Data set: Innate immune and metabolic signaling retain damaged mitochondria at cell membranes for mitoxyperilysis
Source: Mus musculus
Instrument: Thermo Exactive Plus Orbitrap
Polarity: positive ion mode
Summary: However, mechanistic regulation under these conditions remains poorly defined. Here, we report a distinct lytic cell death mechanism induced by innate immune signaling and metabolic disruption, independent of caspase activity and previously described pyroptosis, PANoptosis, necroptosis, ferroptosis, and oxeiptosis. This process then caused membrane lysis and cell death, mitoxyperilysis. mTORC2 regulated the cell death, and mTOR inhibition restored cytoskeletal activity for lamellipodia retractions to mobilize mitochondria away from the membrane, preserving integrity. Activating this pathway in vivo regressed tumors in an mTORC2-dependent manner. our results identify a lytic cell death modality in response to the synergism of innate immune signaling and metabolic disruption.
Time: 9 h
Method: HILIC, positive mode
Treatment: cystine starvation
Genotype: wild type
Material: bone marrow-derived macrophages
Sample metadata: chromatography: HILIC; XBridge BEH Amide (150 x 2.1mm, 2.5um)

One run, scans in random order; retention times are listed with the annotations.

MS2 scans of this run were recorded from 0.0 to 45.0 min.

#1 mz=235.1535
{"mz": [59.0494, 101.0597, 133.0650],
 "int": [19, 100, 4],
 "ion": ["C3H7O+", "C5H9O2+", "C9H9O+"]}
Annotation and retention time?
Likely formula C11H22O5 ([M+H]+, ion C11H23O5+). tR 4.1 min.

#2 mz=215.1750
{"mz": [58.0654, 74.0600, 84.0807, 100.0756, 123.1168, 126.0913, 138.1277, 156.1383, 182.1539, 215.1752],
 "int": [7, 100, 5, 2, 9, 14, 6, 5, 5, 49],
 "ion": ["C3H8N+", "C3H8NO+", "C5H10N+", "", "C9H15+ loss of C2H8N2O2", "C7H12NO+ loss of C4H11NO", "C9H16N+ loss of C2H7NO2", "C9H18NO+ loss of C2H5NO", "", "C11H23N2O2+ (precursor)"]}
Identity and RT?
Likely formula C11H22N2O2 ([M+H]+, ion C11H23N2O2+). Class: Piperidines. tR 5.2 min.
Possible structures for C11H22N2O2 [M+H]+ (probability): 0.42 N-(1-hydroxy-2,2,6,6-tetramethylpiperidin-4-yl)acetamide, CC(=O)NC1CC(C)(C)N(O)C(C)(C)C1 | 0.17 N-(1-hydroxy-2,2,6,6-tetramethylpiperidin-3-yl)acetamide, CC(=O)NC1CCC(C)(C)N(O)C1(C)C | 0.06 CC(=O)NCC1CC(C)(C)N(O)C1(C)C | 0.06 N-(1-hydroxy-2,2,3,3-tetramethylpiperidin-4-yl)acetamide, CC(=O)NC1CCN(O)C(C)(C)C1(C)C | 0.05 N-(1-hydroxy-2,2,4,6-tetramethylpiperidin-4-yl)acetamide, CC(=O)NC1(C)CC(C)N(O)C(C)(C)C1 | 0.24 other

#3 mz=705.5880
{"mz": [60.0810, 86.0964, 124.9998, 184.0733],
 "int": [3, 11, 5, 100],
 "ion": ["", "C5H12N+", "C2H6O4P+", "C5H15NO4P+"]}
What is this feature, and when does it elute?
Lipid: SM 34:0;O2 (C39H81N2O6P, [M+H]+). tR 10.1 min.

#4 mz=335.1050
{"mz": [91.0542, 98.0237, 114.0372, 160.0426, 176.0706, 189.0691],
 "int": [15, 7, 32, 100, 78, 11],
 "ion": ["C7H7+ benzyl/tropylium", "C4H4NO2+", "C5H8NS+", "C6H10NO2S+", "C10H10NO2+", ""]}
Identity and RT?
Level 2: Penicillin G | C16H18N2O4S | [M+H]+ | CC1(C)SC2C(NC(=O)Cc3ccccc3)C(=O)N2C1C(=O)O. Class: Organic acids and derivatives > Carboxylic acids and derivatives. tR 5.3 min.

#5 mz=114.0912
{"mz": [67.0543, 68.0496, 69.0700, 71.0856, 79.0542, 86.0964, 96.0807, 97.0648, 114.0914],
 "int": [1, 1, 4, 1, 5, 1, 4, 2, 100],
 "ion": ["C5H7+ loss of CH5NO", "C4H6N+ loss of C2H6O", "C5H9+ loss of CH3NO", "C5H11+ loss of HNCO", "C6H7+ loss of H2O + NH3", "C5H12N+ loss of CO", "C6H10N+ loss of H2O", "C6H9O+ loss of NH3", "C6H12NO+ (precursor)"]}
What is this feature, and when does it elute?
Composition C6H12NO+; not identified further. tR 5.2 min.

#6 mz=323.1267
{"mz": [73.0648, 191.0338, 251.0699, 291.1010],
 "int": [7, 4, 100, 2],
 "ion": ["C4H9O+", "C10H7O4+", "C16H11O3+ loss of C4H8O", "C19H15O3+ loss of CH4O"]}
Which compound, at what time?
Level 2: Pyranocoumarin | C20H18O4 | [M+H]+ | COC1(C)CC(c2ccccc2)c2c(c3ccccc3oc2=O)O1. Class: Phenylpropanoids and polyketides > Coumarins and derivatives. tR 3.8 min.

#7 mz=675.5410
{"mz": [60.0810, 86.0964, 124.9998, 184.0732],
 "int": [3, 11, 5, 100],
 "ion": ["", "C5H12N+", "C2H6O4P+", "C5H15NO4P+"]}
Annotation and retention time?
Level 3: SM 32:1;O2 | C37H75N2O6P | [M+H]+. tR 10.4 min.

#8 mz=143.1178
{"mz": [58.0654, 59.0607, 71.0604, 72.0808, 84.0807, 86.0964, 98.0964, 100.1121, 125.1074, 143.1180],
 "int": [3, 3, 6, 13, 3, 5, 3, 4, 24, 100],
 "ion": ["C3H8N+ loss of C4H7NO", "C2H7N2+ loss of C5H8O", "C3H7N2+ loss of C4H8O", "C4H10N+ loss of C3H5NO", "C5H10N+ loss of C2H5NO", "C5H12N+ loss of C2H3NO", "C6H12N+ loss of CH3NO", "C6H14N+ loss of HNCO", "C7H13N2+ loss of H2O", "C7H15N2O+ (precursor)"]}
Which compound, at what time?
Composition C7H15N2O+; not identified further. tR 10.6 min.

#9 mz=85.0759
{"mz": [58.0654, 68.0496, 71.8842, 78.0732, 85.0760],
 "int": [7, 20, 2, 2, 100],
 "ion": ["C3H8N+ loss of HCN", "C4H6N+ loss of NH3", "", "", "C4H9N2+ (precursor)"]}
Annotation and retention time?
Composition C4H9N2+; not identified further. tR 5.5 min.

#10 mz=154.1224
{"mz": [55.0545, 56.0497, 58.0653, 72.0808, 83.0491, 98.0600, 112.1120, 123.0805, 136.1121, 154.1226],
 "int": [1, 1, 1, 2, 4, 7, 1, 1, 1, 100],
 "ion": ["C4H7+ loss of C5H9NO", "C3H6N+ loss of C6H10O", "C3H8N+ loss of C6H8O", "C4H10N+ loss of C5H6O", "C5H7O+ loss of C4H9N", "C5H8NO+ loss of C4H8", "C7H14N+ loss of C2H2O", "C8H11O+ loss of CH5N", "C9H14N+ loss of H2O", "C9H16NO+ (precursor)"]}
What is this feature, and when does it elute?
Composition C9H16NO+; not identified further. May be an in-source fragment. tR 5.2 min.

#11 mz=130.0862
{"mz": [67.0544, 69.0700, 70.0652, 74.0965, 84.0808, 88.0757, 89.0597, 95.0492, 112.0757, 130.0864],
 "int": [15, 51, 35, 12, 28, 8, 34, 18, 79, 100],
 "ion": ["C5H7+ loss of CH5NO2", "C5H9+ loss of CH3NO2", "C4H8N+ loss of C2H4O2", "C4H12N+ loss of C2O2", "", "C4H10NO+ loss of C2H2O", "C4H9O2+ loss of C2H3N", "C6H7O+ loss of H2O + NH3", "C6H10NO+ loss of H2O", "C6H12NO2+ (precursor)"]}
Which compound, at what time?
Level 3: related to the [M+H]+ ion of Mevalolactone, CC1(O)CCOC(=O)C1, with +HN -O (-0.9840 Da). That gives C6H11NO2 ([M+H]+). The formula is firmer than the structure. tR 9.0 min.

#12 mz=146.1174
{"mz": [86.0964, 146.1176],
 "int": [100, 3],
 "ion": ["C5H12N+ loss of C2H4O2", "C7H16NO2+ (precursor)"]}
Which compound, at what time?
Composition C7H16NO2+; not identified further. Class: Carboxylic acids and derivatives. tR 5.0 min.

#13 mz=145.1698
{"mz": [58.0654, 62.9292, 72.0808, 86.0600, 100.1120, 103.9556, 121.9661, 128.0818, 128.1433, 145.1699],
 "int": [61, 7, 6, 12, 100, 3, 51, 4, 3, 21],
 "ion": ["C3H8N+ loss of C5H13N", "", "C4H10N+ loss of C4H11N", "", "C6H14N+ loss of C2H7N", "", "", "", "", "C8H21N2+ (precursor)"]}
What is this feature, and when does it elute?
Likely formula C8H20N2 ([M+H]+, ion C8H21N2+). Class: Organonitrogen compounds. tR 5.3 min.

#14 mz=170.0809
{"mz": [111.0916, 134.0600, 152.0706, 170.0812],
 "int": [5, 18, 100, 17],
 "ion": ["", "C8H8NO+ loss of 2 H2O", "C8H10NO2+ loss of H2O", "C8H12NO3+ (precursor)"]}
Annotation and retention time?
Best structure, with high confidence: pyridoxine, Cc1ncc(CO)c(CO)c1O (C8H11NO3, [M+H]+). Class: Pyridines and derivatives. tR 10.2 min.
Possible structures for C8H11NO3 [M+H]+ (probability): 0.91 pyridoxine, Cc1ncc(CO)c(CO)c1O | 0.09 other

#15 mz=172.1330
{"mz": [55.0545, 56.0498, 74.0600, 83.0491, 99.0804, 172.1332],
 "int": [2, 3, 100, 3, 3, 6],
 "ion": ["C4H7+", "C3H6N+", "C3H8NO+ loss of C6H10O", "C5H7O+ loss of C4H11NO", "C6H11O+ loss of C3H7NO", "C9H18NO2+ (precursor)"]}
What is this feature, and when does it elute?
C9H17NO2, [M+H]+, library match (level 2). SMILES CC1(C)CC(=O)CC(C)(C)N1O. tR 4.2 min.

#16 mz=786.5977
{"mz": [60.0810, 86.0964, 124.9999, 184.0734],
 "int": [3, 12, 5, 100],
 "ion": ["", "C5H12N+", "C2H6O4P+", "C5H15NO4P+"]}
Annotation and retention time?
[M+H]+ of PC 36:2, C44H84NO8P (rule-based lipid annotation). tR 9.9 min.

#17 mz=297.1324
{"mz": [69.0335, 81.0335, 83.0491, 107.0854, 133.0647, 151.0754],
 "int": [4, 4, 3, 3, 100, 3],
 "ion": ["", "", "", "", "C9H9O+", ""]}
What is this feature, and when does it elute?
Likely formula C15H20O6 ([M+H]+, ion C15H21O6+). tR 5.2 min.

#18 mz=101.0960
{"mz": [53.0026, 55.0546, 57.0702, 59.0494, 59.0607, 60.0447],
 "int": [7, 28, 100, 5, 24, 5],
 "ion": ["", "C4H7+ loss of C2H6O", "C4H9+ loss of C2H4O", "C3H7O+ loss of C3H6", "", ""]}
Which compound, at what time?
Likely formula C6H12O ([M+H]+, ion C6H13O+). Class: Organooxygen compounds. tR 10.5 min.
Possible structures (probability): 0.09 n-Butyl vinyl ether, C=COCCCC as [M+H]+ | 0.04 2-Butoxyethanol, CCCCOCCO as [M+H-H2O]+ | 0.04 1-ethenoxy-2-methylpropane, C=COCC(C)C as [M+H]+ | 0.03 3-methylpentanal, CCC(C)CC=O as [M+H]+ | 0.03 3,3-Dimethylbutyraldehyde, CC(C)(C)CC=O as [M+H]+ | 0.77 other

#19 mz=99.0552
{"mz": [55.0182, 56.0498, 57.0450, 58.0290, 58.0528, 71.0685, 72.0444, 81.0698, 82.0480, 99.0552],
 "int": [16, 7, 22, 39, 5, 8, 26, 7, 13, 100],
 "ion": ["C3H3O+ loss of CH4N2", "C3H6N+ loss of HNCO", "C2H5N2+ loss of C2H2O", "C2H4NO+ loss of C2H3N", "", "", "C3H6NO+ loss of HCN", "", "", "C4H7N2O+ (precursor)"]}
Which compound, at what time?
Composition C4H7N2O+; not identified further. tR 4.9 min.

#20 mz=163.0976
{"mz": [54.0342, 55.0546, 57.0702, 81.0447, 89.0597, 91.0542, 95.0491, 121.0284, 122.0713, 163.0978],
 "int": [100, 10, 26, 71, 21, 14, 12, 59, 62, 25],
 "ion": ["C3H4N+", "C4H7+", "C4H9+", "C4H5N2+ loss of C4H6N2", "", "", "", "", "C6H8N3+ loss of C2H3N", "C8H11N4+ (precursor)"]}
Which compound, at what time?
Composition C8H11N4+; not identified further. tR 3.1 min.

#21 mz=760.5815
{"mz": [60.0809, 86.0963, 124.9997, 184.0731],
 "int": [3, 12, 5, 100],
 "ion": ["", "C5H12N+", "C2H6O4P+", "C5H15NO4P+"]}
Annotation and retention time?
Fragments are those of a phosphatidylcholine. Mass fits PC 34:1, C42H82NO8P, as [M+H]+. tR 5.3 min.

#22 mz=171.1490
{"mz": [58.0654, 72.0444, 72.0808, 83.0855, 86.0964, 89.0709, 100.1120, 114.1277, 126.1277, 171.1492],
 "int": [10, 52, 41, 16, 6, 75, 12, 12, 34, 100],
 "ion": ["C3H8N+", "C3H6NO+ loss of C6H13N", "C4H10N+ loss of C5H9NO", "C6H11+ loss of C3H8N2O", "C5H12N+ loss of C4H7NO", "C3H9N2O+ loss of C6H10", "C6H14N+ loss of C3H5NO", "C7H16N+ loss of C2H3NO", "C8H16N+ loss of CH3NO", "C9H19N2O+ (precursor)"]}
Which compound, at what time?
Likely formula C9H18N2O ([M+H]+, ion C9H19N2O+). tR 8.5 min.
Possible structures for C9H18N2O [M+H]+ (probability): 0.10 3-Cyclohexyl-1,1-dimethylurea, CN(C)C(=O)NC1CCCCC1 | 0.90 other

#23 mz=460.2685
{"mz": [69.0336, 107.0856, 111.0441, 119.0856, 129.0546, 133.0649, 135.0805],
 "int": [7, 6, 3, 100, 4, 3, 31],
 "ion": ["C4H5O+", "C8H11+", "", "C9H11+", "C6H9O3+", "", "C9H11O+"]}
Which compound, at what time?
Level 4: C26H38NO6+. tR 10.2 min.

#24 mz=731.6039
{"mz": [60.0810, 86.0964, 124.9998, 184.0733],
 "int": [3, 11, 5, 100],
 "ion": ["", "C5H12N+", "C2H6O4P+", "C5H15NO4P+"]}
What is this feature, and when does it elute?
Fragments are those of a sphingomyelin. Mass fits SM 36:1;O2, C41H83N2O6P, as [M+H]+. tR 10.3 min.

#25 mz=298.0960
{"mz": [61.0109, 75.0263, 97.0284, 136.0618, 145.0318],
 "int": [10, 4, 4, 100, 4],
 "ion": ["C2H5S+", "C3H7S+", "C5H5O2+", "C5H6N5+ protonated adenine", "C6H9O2S+"]}
Which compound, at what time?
Level 2: 5'-methylthioadenosine | C11H15N5O3S | [M+H]+ | CSCC1OC(n2cnc3c(N)ncnc32)C(O)C1O. Compound class: Nucleosides, nucleotides, and analogues / 5-deoxyribonucleosides. tR 8.8 min.
